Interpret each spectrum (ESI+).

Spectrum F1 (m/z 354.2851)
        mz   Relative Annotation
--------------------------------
   57.0340       6.24   C3H5O+
   59.0499     100.00   C3H7O+
   60.0837       5.14
  117.0915      31.96 C6H13O2+
  220.2301      17.50
  220.2566      13.50
Assignment: Ion C17H40NO6+, likely [M+NH4]+ of C17H36O6; structure open. Elutes at 2.7 min.
Chance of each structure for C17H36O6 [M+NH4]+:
- CCOCC(C)OCC(C)OCC(C)OCC(C)OCC(C)O, p=0.46
- CCOC(C)COC(C)COC(C)COC(C)COC(C)CO, p=0.29
- none of these, p=0.25

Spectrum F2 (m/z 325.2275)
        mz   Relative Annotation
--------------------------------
   84.0813      20.19  C5H10N+
   86.0969     100.00  C5H12N+
   89.9052       2.87
   91.0547      61.38    C7H7+
  224.1898       5.36
  233.1653      30.44 C14H21N2O+ (C7H8 lost)
  325.2266       9.27 C21H29N2O+ precursor
Assignment: Ion formula C21H29N2O+; adduct and structure open. Class: Carboxylic acids and derivatives. Elutes at 3.0 min.

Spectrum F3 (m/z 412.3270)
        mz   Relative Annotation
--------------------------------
   57.0342       5.31   C3H5O+
   59.0498     100.00   C3H7O+
  102.0630       6.04
  117.0913      29.64 C6H13O2+
  175.1330       8.82 C9H19O3+
  412.3231      13.85
Assignment: Ion C20H46NO7+, likely [M+NH4]+ of C20H42O7; structure open. Class: Organooxygen compounds. Elutes at 3.2 min.
Chance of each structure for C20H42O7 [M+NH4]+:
- CCOC(C)COC(C)COC(C)COC(C)COC(C)COC(C)CO, p=0.46
- CCOCC(C)OCC(C)OCC(C)OCC(C)OCC(C)OCC(C)O, p=0.27
- none of these, p=0.27

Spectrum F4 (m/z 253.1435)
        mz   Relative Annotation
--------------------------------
   55.0549       3.13
   71.0498      28.12   C4H7O+
   83.0494      11.01   C5H7O+
   96.9314       3.25
  101.0598       6.84  C5H9O2+
  107.0859      60.84   C8H11+
  119.0706       4.29 C5H11O3+
  119.0857      24.41   C9H11+
  135.0806     100.00  C9H11O+
  142.8233       3.07
  222.0576       6.70
  222.0828       6.61
Assignment: Ion C14H21O4+, likely [M+H]+ of C14H20O4; structure open. Elutes at 3.4 min.
Chance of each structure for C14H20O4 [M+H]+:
- Cc1ccc(C2OCC(CO)(CO)CO2)cc1C, p=0.40
- none of these, p=0.60

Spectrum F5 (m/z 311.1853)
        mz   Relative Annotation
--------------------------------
   57.0706     100.00    C4H9+
  121.1013       7.56   C9H13+
  149.0962      37.21 C10H13O+
  191.1068      12.93 C12H15O2+
  220.8321       6.37
  265.1788      12.50
Assignment: Ion formula C17H27O5+; adduct and structure open. Elutes at 4.3 min.
Chance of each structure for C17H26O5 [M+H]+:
- Valdiate, CC(=O)OCC1=COC(OC(=O)CC(C)C)C2C(C)CCC12, p=0.16
- CC(=O)OC1CC(OC(=O)C(C)(C)C)C2(C)CCC(=O)CC12, p=0.05
- none of these, p=0.79

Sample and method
Listed for the study as a whole: Botrytis cinerea, Bacillus subtilis
Mass spectrometer: Q Exactive HF
Preparation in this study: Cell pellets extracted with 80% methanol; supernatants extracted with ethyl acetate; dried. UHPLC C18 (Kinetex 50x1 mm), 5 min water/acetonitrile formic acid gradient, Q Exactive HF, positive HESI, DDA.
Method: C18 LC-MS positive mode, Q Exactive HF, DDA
Study: Botrytis-Bacillus - Interaction
